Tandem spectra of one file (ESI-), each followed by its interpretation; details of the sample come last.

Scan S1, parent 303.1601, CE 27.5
large, >40%: 303.1601 [precursor] | medium, 10-40%: 190.0273 [C10H6O4-•] | small, <10%: 63.0239 [C5H3-]; 161.0244 [C9H5O3-]; 191.0309; 203.0352 [C11H7O4-]
Result: C18H23O4-; most likely C18H24O4 as [M-H]-. No structure assigned.
Structure candidates for C18H24O4 [M-H]-, most likely first: 0.13 5,7-dihydroxy-2-nonylchromen-4-one, CCCCCCCCCc1cc(=O)c2c(O)cc(O)cc2o1 | 0.87 something else

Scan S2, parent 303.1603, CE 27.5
large, >40%: 303.1602 [precursor] | medium, 10-40%: 81.0346 [C5H5O-]; 151.0038; 259.1703 [C17H23O2-] | small, <10%: 57.0345 [C3H5O-]; 65.0033 [C4HO-]; 83.0139 [C4H3O2-]; 95.0504 [C6H7O-]; 107.0139; 108.0218; 111.0087 [C5H3O3-]; 122.0375 [C7H6O2-•]; 123.0451 [C7H7O2-]; 124.0168 [C6H4O3-•]; 125.0245 [C6H5O3-]; 135.0456 [C8H7O2-]; 137.0246 [C7H5O3-]; 137.0610 [C8H9O2-]; 150.0321; 152.0101; 166.0272 [C8H6O4-•]; 167.0349 [C8H7O4-]; 179.0358 [C9H7O4-]; 192.0429 [C10H8O4-•]; 217.1593 [C15H21O-]; 219.1391 [C14H19O2-]; 260.1729; 285.1505 [C18H21O3-]
Result: C18H23O4-; most likely C18H24O4 as [M-H]-. No structure assigned.
Structure candidates for C18H24O4 [M-H]-, most likely first: 0.17 CCCCCC=CCC=CCC(=O)c1c(O)cc(O)cc1O (in silico) | 0.04 CC(C)=CCCC(C)CC1CC(=O)c2c(O)cc(O)cc2O1 | 0.79 something else

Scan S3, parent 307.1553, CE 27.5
large, >40%: 307.1551 [precursor] | medium, 10-40%: 81.0346 [C5H5O-]; 125.0245 [C6H5O3-]; 263.1651 [C16H23O3-] | small, <10%: 57.0345 [C3H5O-]; 59.0138 [C2H3O2-]; 65.0033 [C4HO-]; 69.0346 [C4H5O-]; 71.0502 [C4H7O-]; 83.0139 [C4H3O2-]; 83.0503 [C5H7O-]; 95.0502 [C6H7O-]; 97.0658 [C6H9O-]; 107.0142; 109.0660 [C7H9O-]; 122.0375 [C7H6O2-•]; 125.0972 [C8H13O-]; 135.0453 [C8H7O2-]; 149.0608 [C9H9O2-]; 151.0038; 197.1546; 221.1547 [C14H21O2-]; 223.1340 [C13H19O3-]; 235.1334 [C14H19O3-]; 245.1552 [C16H21O2-]; 247.0974 [C14H15O4-]; 264.1688; 289.1441 [C17H21O4-]
Result: C17H23O5-; most likely C17H24O5 as [M-H]-. No structure assigned.

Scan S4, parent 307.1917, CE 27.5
large, >40%: 125.0245 [C6H5O3-]; 289.1808 [C18H25O3-] | medium, 10-40%: 59.0127; 79.0177; 109.0646; 138.0324 [C7H6O3-•]; 151.0037; 307.1890 [precursor] | small, <10%: 71.0491; 111.0438; 124.0167; 137.0245 [C7H5O3-]; 163.0401 [C9H7O3-]; 166.0274; 170.0222; 179.0356 [C9H7O4-]; 195.1393 [C12H19O2-]; 245.1909 [C17H25O-]; 247.0976; 263.1659 [C16H23O3-]; 289.1461; 290.1841
Result: The ion is C18H27O4-.

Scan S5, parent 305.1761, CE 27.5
large, >40%: 305.1760 [precursor] | medium, 10-40%: 81.0347 [C5H5O-]; 151.0039; 261.1862 [C17H25O2-] | small, <10%: 57.0343 [C3H5O-]; 65.0034 [C4HO-]; 70.9303; 83.0141 [C4H3O2-]; 107.0140; 122.0378; 124.0167 [C6H4O3-•]; 125.0246 [C6H5O3-]; 152.0103; 179.1440 [C12H19O-]; 219.1751 [C15H23O-]; 221.1544 [C14H21O2-]; 262.1897; 287.1653 [C18H23O3-]
Result: The ion is C18H25O4-. Likely class: Organooxygen compounds.

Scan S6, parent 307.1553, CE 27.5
large, >40%: 59.0139 [C2H3O2-]; 247.0976 [C14H15O4-]; 307.1551 [precursor] | medium, 10-40%: 124.0168 [C6H4O3-•]; 138.0326 [C7H6O3-•]; 139.0403 [C7H7O3-]; 147.0819 [C10H11O-]; 152.0116 [C7H4O4-•]; 153.0559 [C8H9O3-]; 165.0195 [C8H5O4-]; 166.0271 [C8H6O4-•]; 179.0349 [C9H7O4-]; 193.0506 [C10H9O4-]; 215.0717 | small, <10%: 65.0033 [C4HO-]; 99.0089 [C4H3O3-]; 109.0659 [C7H9O-]; 111.0449 [C6H7O2-]; 137.0245 [C7H5O3-]; 165.0557 [C9H9O3-]; 171.0816 [C12H11O-]; 177.0192 [C9H5O4-]; 180.0437; 203.1081 [C13H15O2-]; 248.1015; 275.1293 [C16H19O4-]
Result: C17H23O5-; most likely C17H24O5 as [M-H]-. No structure assigned.

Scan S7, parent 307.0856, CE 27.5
large, >40%: 96.9602 [HO4S-]; 307.0858 [precursor] | medium, 10-40%: 79.9574 | small, <10%: 227.1291 [C12H19O4-]
Result: C12H19O7S-; most likely C12H20O7S as [M-H]-. No structure assigned.

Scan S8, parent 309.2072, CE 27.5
large, >40%: 151.0766 [C9H11O2-]; 152.0845 [C9H12O2-•]; 209.1547 [C13H21O2-]; 291.1966 [C18H27O3-]; 309.2072 [precursor] | medium, 10-40%: 99.0089 [C4H3O3-]; 111.0816 [C7H11O-]; 151.0403 [C8H7O3-]; 184.0741 [C9H12O4-•]; 197.1184 [C11H17O3-]; 252.1002; 265.1812 [C16H25O3-] | small, <10%: 137.0972 [C9H13O-]; 165.1284 [C11H17O-]; 171.1025 [C9H15O3-]; 181.1235 [C11H17O2-]; 190.1003; 193.0868 [C11H13O3-]; 195.1390 [C12H19O2-]; 208.1109; 210.1586; 211.1338 [C12H19O3-]; 223.1334 [C13H19O3-]; 247.1700 [C16H23O2-]; 247.2064 [C17H27O-]; 291.1612; 292.2001
Result: The ion is C18H29O4-.

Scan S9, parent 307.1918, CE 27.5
large, >40%: 263.2018 [C17H27O2-]; 307.1917 [precursor] | medium, 10-40%: 81.0347 [C5H5O-] | small, <10%: 57.0345 [C3H5O-]; 122.0377; 125.0247 [C6H5O3-]; 151.0038; 221.1914 [C15H25O-]; 223.1706 [C14H23O2-]; 264.2051
Result: The ion is C18H27O4-. Likely class: Organooxygen compounds.

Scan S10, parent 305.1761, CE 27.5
large, >40%: 305.1760 [precursor] | medium, 10-40%: 153.0559 [C8H9O3-]; 261.1861 [C17H25O2-] | small, <10%: 55.0189 [C3H3O-]; 79.0190 [C5H3O-]; 85.0660 [C5H9O-]; 91.0555 [C7H7-]; 97.0297 [C5H5O2-]; 109.0661 [C7H9O-]; 111.0453 [C6H7O2-]; 123.0453 [C7H7O2-]; 135.0455 [C8H7O2-]; 151.0402 [C8H7O3-]; 154.0594; 179.0352 [C9H7O4-]; 180.0429 [C9H8O4-•]; 193.1232 [C12H17O2-]; 205.1597 [C14H21O-]; 232.9736; 259.1705 [C17H23O2-]; 287.1654 [C18H23O3-]
Result: The ion is C18H25O4-.

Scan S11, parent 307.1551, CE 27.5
large, >40%: 307.1547 [precursor] | medium, 10-40%: 59.0138 [C2H3O2-]; 81.0346 [C5H5O-]; 125.0246 [C6H5O3-]; 263.1653 [C16H23O3-] | small, <10%: 57.0346 [C3H5O-]; 65.0032 [C4HO-]; 71.0503 [C4H7O-]; 83.0138 [C4H3O2-]; 83.0502 [C5H7O-]; 95.0503 [C6H7O-]; 96.9600; 97.0294 [C5H5O2-]; 97.0658 [C6H9O-]; 107.0138; 111.0449 [C6H7O2-]; 111.0817 [C7H11O-]; 122.0374; 125.0972 [C8H13O-]; 153.0557 [C8H9O3-]; 165.1284 [C11H17O-]; 175.0401 [C10H7O3-]; 179.0346 [C9H7O4-]; 203.1087 [C13H15O2-]; 221.1545 [C14H21O2-]; 247.0976 [C14H15O4-]; 264.1682; 289.1772
Result: C17H23O5-; most likely C17H24O5 as [M-H]-. No structure assigned.

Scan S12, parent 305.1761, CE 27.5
large, >40%: 261.1861 [C17H25O2-]; 305.1761 [precursor] | medium, 10-40%: 81.0346 [C5H5O-] | small, <10%: 57.0345 [C3H5O-]; 65.0033 [C4HO-]; 83.0140 [C4H3O2-]; 123.0455 [C7H7O2-]; 125.0246 [C6H5O3-]; 151.0039; 221.1549 [C14H21O2-]; 262.1890
Result: The ion is C18H25O4-.

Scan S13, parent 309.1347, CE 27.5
large, >40%: 309.1345 [precursor] | medium, 10-40%: 59.0138 [C2H3O2-]; 81.0346 [C5H5O-]; 125.0245 [C6H5O3-]; 205.1233 [C13H17O2-]; 249.1132 [C14H17O4-]; 265.1447 [C15H21O4-]; 265.1808; 291.1965 | small, <10%: 57.0345 [C3H5O-]; 65.0034 [C4HO-]; 83.0140 [C4H3O2-]; 107.0140; 122.0374 [C7H6O2-•]; 123.0455 [C7H7O2-]; 151.0038; 181.1235 [C11H17O2-]; 195.1389 [C12H19O2-]; 211.1341 [C12H19O3-]; 223.1344 [C13H19O3-]; 223.1696; 225.1137 [C12H17O4-]; 225.1498 [C13H21O3-]; 235.1707; 247.1700; 251.1657; 266.1478; 267.1238 [C14H19O5-]
Result: The ion is C16H21O6-.

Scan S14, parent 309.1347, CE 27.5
large, >40%: 152.0117 [C7H4O4-•]; 309.1340 [precursor] | medium, 10-40%: 99.0089 [C4H3O3-]; 124.0167 [C6H4O3-•]; 139.0402 [C7H7O3-]; 151.0766 [C9H11O2-]; 152.0845 [C9H12O2-•]; 171.1028 [C9H15O3-]; 179.0349 [C9H7O4-]; 197.1184 [C11H17O3-]; 209.1547 [C13H21O2-]; 249.1134 [C14H17O4-]; 291.1964 | small, <10%: 59.0138 [C2H3O2-]; 65.0033 [C4HO-]; 95.0139 [C5H3O2-]; 111.0816 [C7H11O-]; 137.0974 [C9H13O-]; 151.0402 [C8H7O3-]; 165.0196 [C8H5O4-]; 166.0274 [C8H6O4-•]; 185.1186 [C10H17O3-]; 193.0507 [C10H9O4-]; 235.0981 [C13H15O4-]; 252.1003; 265.1813; 267.1237 [C14H19O5-]; 294.1122 [C15H18O6-•]
Result: The ion is C16H21O6-.

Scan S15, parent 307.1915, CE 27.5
large, >40%: 307.1915 [precursor] | medium, 10-40%: 138.0323 [C7H6O3-•]; 166.0272 [C8H6O4-•] | small, <10%: 79.0190 [C5H3O-]; 109.0297 [C6H5O2-]; 137.0242 [C7H5O3-]; 153.0558 [C8H9O3-]; 165.0194 [C8H5O4-]; 167.0304; 179.0348 [C9H7O4-]; 180.0428 [C9H8O4-•]; 193.0506 [C10H9O4-]; 207.0662 [C11H11O4-]; 231.1756 [C16H23O-]; 249.1130 [C14H17O4-]; 263.1284 [C15H19O4-]; 291.1608 [C17H23O4-]; 292.1682 [C17H24O4-•]
Result: The ion is C18H27O4-. Likely class: Organooxygen compounds.

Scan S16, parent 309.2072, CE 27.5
large, >40%: 197.1184 [C11H17O3-]; 309.2073 [precursor] | medium, 10-40%: 111.0817 [C7H11O-]; 291.1967 [C18H27O3-] | small, <10%: 169.1234 [C10H17O2-]; 198.1219; 199.1340 [C11H19O3-]; 209.1549 [C13H21O2-]; 211.1343 [C12H19O3-]; 263.2017 [C17H27O2-]
Result: The ion is C18H29O4-.

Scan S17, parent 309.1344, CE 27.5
large, >40%: 152.0116 [C7H4O4-•]; 309.1344 [precursor] | medium, 10-40%: 124.0166 [C6H4O3-•]; 171.1028 [C9H15O3-]; 179.0349 [C9H7O4-]; 197.1182 [C11H17O3-]; 209.1549 [C13H21O2-]; 249.1135 [C14H17O4-]; 291.1966 | small, <10%: 59.0138 [C2H3O2-]; 99.0091 [C4H3O3-]; 111.0817 [C7H11O-]; 119.0867 [C9H11-]; 137.0972 [C9H13O-]; 139.0403 [C7H7O3-]; 151.0401 [C8H7O3-]; 151.0766 [C9H11O2-]; 152.0845 [C9H12O2-•]; 153.0556 [C8H9O3-]; 165.0195 [C8H5O4-]; 166.0272 [C8H6O4-•]; 185.1184 [C10H17O3-]; 193.0506 [C10H9O4-]; 213.1133 [C11H17O4-]; 235.0974 [C13H15O4-]; 267.1237 [C14H19O5-]; 273.1860; 294.1120 [C15H18O6-•]
Result: The ion is C16H21O6-.

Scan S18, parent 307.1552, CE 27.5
large, >40%: 153.0558 [C8H9O3-]; 307.1552 [precursor] | medium, 10-40%: 109.0660 [C7H9O-] | small, <10%: 57.0346 [C3H5O-]; 79.0190 [C5H3O-]; 85.0659 [C5H9O-]; 97.0295 [C5H5O2-]; 111.0452 [C6H7O2-]; 135.0453 [C8H7O2-]; 179.0347 [C9H7O4-]; 245.1547 [C16H21O2-]; 263.1650 [C16H23O3-]
Result: C17H23O5-; most likely C17H24O5 as [M-H]-. No structure assigned.

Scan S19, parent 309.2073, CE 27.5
large, >40%: 209.1186 [C12H17O3-]; 291.1968 [C18H27O3-] | medium, 10-40%: 125.0974 [C8H13O-]; 139.1133 [C9H15O-]; 165.1285 [C11H17O-]; 209.1530; 247.2067 [C17H27O-]; 309.2072 [precursor] | small, <10%: 59.0138 [C2H3O2-]; 83.0140 [C4H3O2-]; 83.0504 [C5H7O-]; 97.0659 [C6H9O-]; 123.0451 [C7H7O2-]; 123.0815 [C8H11O-]; 151.0765 [C9H11O2-]; 152.0841; 163.1129 [C11H15O-]; 167.1077 [C10H15O2-]; 181.1239 [C11H17O2-]; 191.1080 [C12H15O2-]; 193.1600 [C13H21O-]; 265.2166; 273.1852; 292.2007
Result: The ion is C18H29O4-.

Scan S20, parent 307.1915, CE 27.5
large, >40%: 307.1916 [precursor] | medium, 10-40%: 153.0558 [C8H9O3-]; 263.2016 [C17H27O2-] | small, <10%: 69.9914; 79.0189 [C5H3O-]; 85.0659 [C5H9O-]; 97.0296 [C5H5O2-]; 109.0659 [C7H9O-]; 111.0453 [C6H7O2-]; 135.0454 [C8H7O2-]; 151.0400 [C8H7O3-]; 154.0593; 179.0350 [C9H7O4-]; 195.1389 [C12H19O2-]; 207.1756 [C14H23O-]; 261.1861 [C17H25O2-]; 264.2053; 289.1816 [C18H25O3-]
Result: The ion is C18H27O4-.

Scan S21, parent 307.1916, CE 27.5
large, >40%: 245.1910 [C17H25O-]; 289.1809 [C18H25O3-]; 307.1916 [precursor] | medium, 10-40%: 97.0661 [C6H9O-]; 123.0453 [C7H7O2-]; 125.0973 [C8H13O-]; 137.0975 [C9H13O-]; 163.1131 [C11H15O-]; 185.1182 [C10H17O3-]; 191.1441 [C13H19O-]; 209.1185 [C12H17O3-]; 290.1844 | small, <10%: 57.0344 [C3H5O-]; 59.0139 [C2H3O2-]; 81.0347 [C5H5O-]; 83.0137 [C4H3O2-]; 83.0503 [C5H7O-]; 95.0502 [C6H7O-]; 97.0296 [C5H5O2-]; 121.0662 [C8H9O-]; 123.0816 [C8H11O-]; 165.1285 [C11H17O-]; 181.1233 [C11H17O2-]; 191.1074 [C12H15O2-]; 207.1029 [C12H15O3-]; 225.1134 [C12H17O4-]; 246.1947
Result: The ion is C18H27O4-.

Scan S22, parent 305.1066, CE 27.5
large, >40%: 96.9602 [HO4S-]; 305.1065 [precursor] | small, <10%: 79.9574
Result: C13H21O6S-; most likely C13H22O6S as [M-H]-. No structure assigned.

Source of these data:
Organism listed for the study: Syzygium hancei
Acquired on: Q Exactive
Data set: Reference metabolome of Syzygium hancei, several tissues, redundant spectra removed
